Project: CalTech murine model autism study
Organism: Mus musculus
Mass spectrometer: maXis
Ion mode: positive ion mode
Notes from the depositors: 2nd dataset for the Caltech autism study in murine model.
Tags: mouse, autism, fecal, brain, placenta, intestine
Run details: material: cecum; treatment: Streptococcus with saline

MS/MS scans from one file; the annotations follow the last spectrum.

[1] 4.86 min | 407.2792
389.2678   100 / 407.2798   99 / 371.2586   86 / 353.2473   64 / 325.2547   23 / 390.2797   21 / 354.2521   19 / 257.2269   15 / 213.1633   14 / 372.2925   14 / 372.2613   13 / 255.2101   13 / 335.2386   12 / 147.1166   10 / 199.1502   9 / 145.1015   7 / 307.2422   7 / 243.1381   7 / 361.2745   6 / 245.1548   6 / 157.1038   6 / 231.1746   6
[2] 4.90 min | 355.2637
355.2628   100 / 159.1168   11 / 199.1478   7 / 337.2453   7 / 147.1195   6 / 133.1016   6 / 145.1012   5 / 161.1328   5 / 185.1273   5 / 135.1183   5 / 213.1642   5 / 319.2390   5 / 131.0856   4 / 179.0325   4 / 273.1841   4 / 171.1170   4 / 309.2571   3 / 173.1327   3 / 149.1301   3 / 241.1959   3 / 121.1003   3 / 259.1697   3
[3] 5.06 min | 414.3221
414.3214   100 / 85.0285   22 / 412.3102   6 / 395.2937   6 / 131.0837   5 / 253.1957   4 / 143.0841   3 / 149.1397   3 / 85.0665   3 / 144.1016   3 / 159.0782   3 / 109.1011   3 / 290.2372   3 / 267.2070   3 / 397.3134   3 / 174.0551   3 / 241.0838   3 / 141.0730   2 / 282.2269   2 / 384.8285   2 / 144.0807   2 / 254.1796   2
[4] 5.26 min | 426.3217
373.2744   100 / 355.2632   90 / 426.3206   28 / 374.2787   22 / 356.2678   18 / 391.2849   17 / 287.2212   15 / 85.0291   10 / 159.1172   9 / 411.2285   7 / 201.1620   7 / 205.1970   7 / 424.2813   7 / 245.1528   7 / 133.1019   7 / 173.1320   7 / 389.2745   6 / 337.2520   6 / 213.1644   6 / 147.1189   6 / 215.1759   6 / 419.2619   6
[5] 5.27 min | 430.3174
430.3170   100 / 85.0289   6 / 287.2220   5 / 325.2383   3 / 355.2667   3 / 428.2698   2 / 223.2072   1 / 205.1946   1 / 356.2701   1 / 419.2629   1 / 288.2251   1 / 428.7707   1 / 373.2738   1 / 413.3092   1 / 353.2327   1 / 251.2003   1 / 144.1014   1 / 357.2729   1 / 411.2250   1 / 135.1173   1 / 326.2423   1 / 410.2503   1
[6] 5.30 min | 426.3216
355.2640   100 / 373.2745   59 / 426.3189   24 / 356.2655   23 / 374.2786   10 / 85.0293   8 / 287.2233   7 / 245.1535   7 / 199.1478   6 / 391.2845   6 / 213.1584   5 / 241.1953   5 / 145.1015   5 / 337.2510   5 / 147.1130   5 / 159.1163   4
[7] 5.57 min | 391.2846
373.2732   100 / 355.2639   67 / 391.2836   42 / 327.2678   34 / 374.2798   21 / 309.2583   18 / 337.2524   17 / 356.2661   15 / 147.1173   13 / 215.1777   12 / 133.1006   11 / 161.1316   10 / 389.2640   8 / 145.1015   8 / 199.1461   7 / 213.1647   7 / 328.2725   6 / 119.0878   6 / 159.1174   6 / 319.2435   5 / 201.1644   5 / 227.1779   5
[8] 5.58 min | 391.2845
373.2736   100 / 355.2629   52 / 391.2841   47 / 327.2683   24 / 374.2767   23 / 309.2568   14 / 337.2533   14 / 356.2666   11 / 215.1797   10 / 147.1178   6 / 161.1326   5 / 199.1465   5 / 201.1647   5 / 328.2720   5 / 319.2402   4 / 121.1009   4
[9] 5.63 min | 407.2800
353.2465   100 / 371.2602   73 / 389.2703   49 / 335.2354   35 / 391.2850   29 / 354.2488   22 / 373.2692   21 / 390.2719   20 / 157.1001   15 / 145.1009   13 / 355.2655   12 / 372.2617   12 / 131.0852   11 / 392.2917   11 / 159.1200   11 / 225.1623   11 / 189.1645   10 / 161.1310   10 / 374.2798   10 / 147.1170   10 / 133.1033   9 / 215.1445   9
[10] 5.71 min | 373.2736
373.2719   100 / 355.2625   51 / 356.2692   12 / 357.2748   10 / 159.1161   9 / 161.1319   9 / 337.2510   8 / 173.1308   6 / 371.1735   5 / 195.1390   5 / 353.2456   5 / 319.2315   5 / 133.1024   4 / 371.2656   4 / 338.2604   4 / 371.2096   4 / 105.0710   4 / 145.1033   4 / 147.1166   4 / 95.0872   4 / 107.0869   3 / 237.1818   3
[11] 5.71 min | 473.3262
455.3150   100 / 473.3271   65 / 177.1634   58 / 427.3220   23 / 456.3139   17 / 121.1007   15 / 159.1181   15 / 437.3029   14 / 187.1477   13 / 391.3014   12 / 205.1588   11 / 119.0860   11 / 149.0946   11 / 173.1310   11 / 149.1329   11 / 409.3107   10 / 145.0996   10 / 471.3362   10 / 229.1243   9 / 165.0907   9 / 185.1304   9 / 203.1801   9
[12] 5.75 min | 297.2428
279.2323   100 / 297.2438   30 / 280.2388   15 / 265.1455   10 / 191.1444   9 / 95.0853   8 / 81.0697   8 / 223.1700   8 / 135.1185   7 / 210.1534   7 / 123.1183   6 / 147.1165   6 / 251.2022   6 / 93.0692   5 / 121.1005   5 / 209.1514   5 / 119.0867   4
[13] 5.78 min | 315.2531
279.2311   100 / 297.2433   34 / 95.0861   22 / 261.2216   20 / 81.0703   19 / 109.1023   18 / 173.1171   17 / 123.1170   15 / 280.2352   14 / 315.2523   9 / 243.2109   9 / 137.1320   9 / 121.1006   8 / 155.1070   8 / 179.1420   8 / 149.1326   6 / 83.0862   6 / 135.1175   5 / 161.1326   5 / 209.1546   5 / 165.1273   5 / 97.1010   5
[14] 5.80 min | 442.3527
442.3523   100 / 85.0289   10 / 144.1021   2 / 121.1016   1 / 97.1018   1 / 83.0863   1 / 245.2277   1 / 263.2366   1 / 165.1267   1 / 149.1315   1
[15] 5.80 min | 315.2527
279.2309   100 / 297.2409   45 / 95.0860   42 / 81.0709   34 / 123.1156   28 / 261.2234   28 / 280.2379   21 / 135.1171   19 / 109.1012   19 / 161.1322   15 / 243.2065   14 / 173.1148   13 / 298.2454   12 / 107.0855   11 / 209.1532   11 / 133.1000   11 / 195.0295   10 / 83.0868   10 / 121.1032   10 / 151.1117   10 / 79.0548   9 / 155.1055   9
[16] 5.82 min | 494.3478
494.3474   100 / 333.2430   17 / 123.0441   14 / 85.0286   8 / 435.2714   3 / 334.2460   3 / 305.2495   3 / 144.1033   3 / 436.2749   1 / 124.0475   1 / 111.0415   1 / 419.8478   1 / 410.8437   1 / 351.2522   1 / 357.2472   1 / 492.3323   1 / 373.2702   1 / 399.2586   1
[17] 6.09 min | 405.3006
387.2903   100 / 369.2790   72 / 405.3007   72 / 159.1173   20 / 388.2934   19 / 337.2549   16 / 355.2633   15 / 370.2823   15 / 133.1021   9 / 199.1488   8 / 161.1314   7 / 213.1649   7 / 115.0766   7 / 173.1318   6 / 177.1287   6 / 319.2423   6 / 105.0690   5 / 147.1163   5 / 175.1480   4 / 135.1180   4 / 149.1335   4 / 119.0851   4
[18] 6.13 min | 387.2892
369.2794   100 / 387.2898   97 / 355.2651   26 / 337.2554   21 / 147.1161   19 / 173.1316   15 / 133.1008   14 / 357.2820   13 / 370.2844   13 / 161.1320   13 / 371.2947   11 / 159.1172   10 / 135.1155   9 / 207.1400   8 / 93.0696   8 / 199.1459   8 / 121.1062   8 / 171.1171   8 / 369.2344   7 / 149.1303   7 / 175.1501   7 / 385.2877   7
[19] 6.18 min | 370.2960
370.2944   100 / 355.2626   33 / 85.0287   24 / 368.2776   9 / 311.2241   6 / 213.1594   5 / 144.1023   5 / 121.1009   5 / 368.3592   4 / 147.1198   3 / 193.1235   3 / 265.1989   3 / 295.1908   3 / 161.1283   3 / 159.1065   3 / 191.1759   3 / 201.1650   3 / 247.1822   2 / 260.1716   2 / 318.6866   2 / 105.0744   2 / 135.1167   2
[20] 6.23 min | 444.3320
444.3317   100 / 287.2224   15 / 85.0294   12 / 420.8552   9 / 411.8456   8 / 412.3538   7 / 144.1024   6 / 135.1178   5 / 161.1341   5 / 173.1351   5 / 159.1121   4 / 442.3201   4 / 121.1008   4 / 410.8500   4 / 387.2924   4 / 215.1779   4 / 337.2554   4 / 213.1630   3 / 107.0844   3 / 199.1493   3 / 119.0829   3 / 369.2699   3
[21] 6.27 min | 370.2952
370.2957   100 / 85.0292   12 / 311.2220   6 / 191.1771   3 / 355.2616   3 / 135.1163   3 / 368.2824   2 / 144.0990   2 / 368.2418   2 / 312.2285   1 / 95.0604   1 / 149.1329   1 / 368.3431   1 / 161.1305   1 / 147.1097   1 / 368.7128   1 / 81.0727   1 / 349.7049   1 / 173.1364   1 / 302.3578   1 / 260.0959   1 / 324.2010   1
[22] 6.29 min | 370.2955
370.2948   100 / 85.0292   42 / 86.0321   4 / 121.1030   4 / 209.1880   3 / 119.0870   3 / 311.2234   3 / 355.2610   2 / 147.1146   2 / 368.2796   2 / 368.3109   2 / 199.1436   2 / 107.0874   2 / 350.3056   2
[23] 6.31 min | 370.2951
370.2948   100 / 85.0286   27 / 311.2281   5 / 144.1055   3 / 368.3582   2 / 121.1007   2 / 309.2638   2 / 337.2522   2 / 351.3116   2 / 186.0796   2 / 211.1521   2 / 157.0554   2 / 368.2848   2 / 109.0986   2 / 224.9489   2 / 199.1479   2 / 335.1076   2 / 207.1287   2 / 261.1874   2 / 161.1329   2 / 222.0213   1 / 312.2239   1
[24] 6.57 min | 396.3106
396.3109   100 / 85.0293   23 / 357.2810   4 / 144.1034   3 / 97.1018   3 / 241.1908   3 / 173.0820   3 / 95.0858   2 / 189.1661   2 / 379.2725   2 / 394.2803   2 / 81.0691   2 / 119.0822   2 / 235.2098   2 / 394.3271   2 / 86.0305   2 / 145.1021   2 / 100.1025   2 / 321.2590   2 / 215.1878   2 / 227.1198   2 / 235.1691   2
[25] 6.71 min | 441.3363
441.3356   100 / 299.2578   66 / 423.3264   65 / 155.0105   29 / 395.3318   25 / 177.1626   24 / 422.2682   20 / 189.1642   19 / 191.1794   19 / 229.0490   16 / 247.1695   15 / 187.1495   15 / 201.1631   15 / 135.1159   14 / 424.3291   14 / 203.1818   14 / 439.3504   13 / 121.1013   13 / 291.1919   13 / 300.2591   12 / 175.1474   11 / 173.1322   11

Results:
1 (407.2792): Ion formula C24H39O5+; adduct and structure open.
2 (355.2637): Ion formula C24H35O2+; adduct and structure open.
3 (414.3221): Fragments are those of a acylcarnitine. Mass fits CAR 16:1;O, C23H43NO5, as [M+H]+.
4 (426.3217): Ion formula C24H44NO5+; adduct and structure open. Likely class: Steroids and steroid derivatives.
5 (430.3174): Fragments are those of a acylcarnitine. Mass fits CAR 16:1;O2, C23H43NO6, as [M+H]+. Only the carbons, unsaturation and extra oxygens of the chain are known.
6 (426.3216): cholic acid, CC(CCC(=O)O)C1CCC2C3C(O)CC4CC(O)CCC4(C)C3CC(O)C12C or a close isomer (C24H40O5, [M+NH4]+).
Possible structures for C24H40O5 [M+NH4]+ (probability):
  cholic acid, CC(CCC(=O)O)C1CCC2C3C(O)CC4CC(O)CCC4(C)C3CC(O)C12C: 0.44
  Muricholic acid, CC(CCC(=O)O)C1CCC2C3C(O)C(O)C4CC(O)CCC4(C)C3CCC12C: 0.10
  CC(CCC(=O)O)C1C(O)CC2C3C(O)CC4CCCCC4(C)C3CC(O)C21C: 0.07
  CC(CCC(=O)O)C1CC(O)C2C3CCC4CC(O)CCC4(C)C3C(O)CC12C: 0.05
  1,3,12-Trihydroxycholan-24-oic acid, CC(CCC(=O)O)C1CCC2C3CCC4CC(O)CC(O)C4(C)C3CC(O)C12C: 0.04
  other: 0.30
7 (391.2846): Tentative: 12-Ketolithocholic acid (C24H38O4, [M+H]+), CC(CCC(=O)O)C1CCC2C3CCC4CC(O)CCC4(C)C3CC(=O)C12C, or a close isomer. Possibly an in-source product of 9.
8 (391.2845): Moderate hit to 12-Ketolithocholic acid, CC(CCC(=O)O)C1CCC2C3CCC4CC(O)CCC4(C)C3CC(=O)C12C; C24H38O4 as [M+H]+. The formula is firmer than the structure. The spectrum does not separate it from 3a,7k-chenodeoxy-cholic-acid (CC(CCC(=O)O)C1CCC2C3C(=O)CC4CC(O)CCC4(C)C3CCC12C). Possibly an in-source product of 9.
9 (407.2800): Ion formula C24H39O5+; adduct and structure open.
Possible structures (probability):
  CC(CCC(=O)O)C1CCC2C3C(O)C(O)C4CC(O)CCC4(C)C3CC(O)C12C as [M+H-H2O]+: 0.07
  CC(CCC(=O)O)C1CCC2C(CC=O)C(C3(C)CCC(O)CC3=O)CCC12C as [M+H]+: 0.04
  other: 0.89
10 (373.2736): Ion formula C24H37O3+; adduct and structure open.
11 (473.3262): Ion formula C29H45O5+; adduct and structure open.
12 (297.2428): Ion formula C18H33O3+; adduct and structure open.
13 (315.2531): Ion formula C18H35O4+; adduct and structure open.
14 (442.3527): acylcarnitine; CAR 18:1;O; C25H47NO5; [M+H]+.
15 (315.2527): Ion formula C18H35O4+; adduct and structure open. Another ion of the same compound would help confirm this.
16 (494.3478): acylcarnitine; CAR 21:4;O2; C28H47NO6; [M+H]+. Only the carbons, unsaturation and extra oxygens of the chain are known.
17 (405.3006): Ion C25H41O4+, likely [M+H]+ of C25H40O4; structure open. Likely class: Steroids and steroid derivatives.
18 (387.2892): Ion formula C25H39O3+; adduct and structure open.
19 (370.2960): acylcarnitine; CAR 14:1; C21H39NO4; [M+H]+. The chain is known only by its carbons and double bonds.
20 (444.3320): Level 3: CAR 17:1;O2 | C24H45NO6 | [M+H]+. Only the carbons, unsaturation and extra oxygens of the chain are known.
21 (370.2952): Ion formula C21H40NO4+; adduct and structure open.
22 (370.2955): Ion formula C21H40NO4+; adduct and structure open.
23 (370.2951): Ion formula C21H40NO4+; adduct and structure open.
24 (396.3106): Level 3: CAR 16:2 | C23H41NO4 | [M+H]+. Double-bond position and branching are not determined.
25 (441.3363): Ion formula C29H45O3+; adduct and structure open.
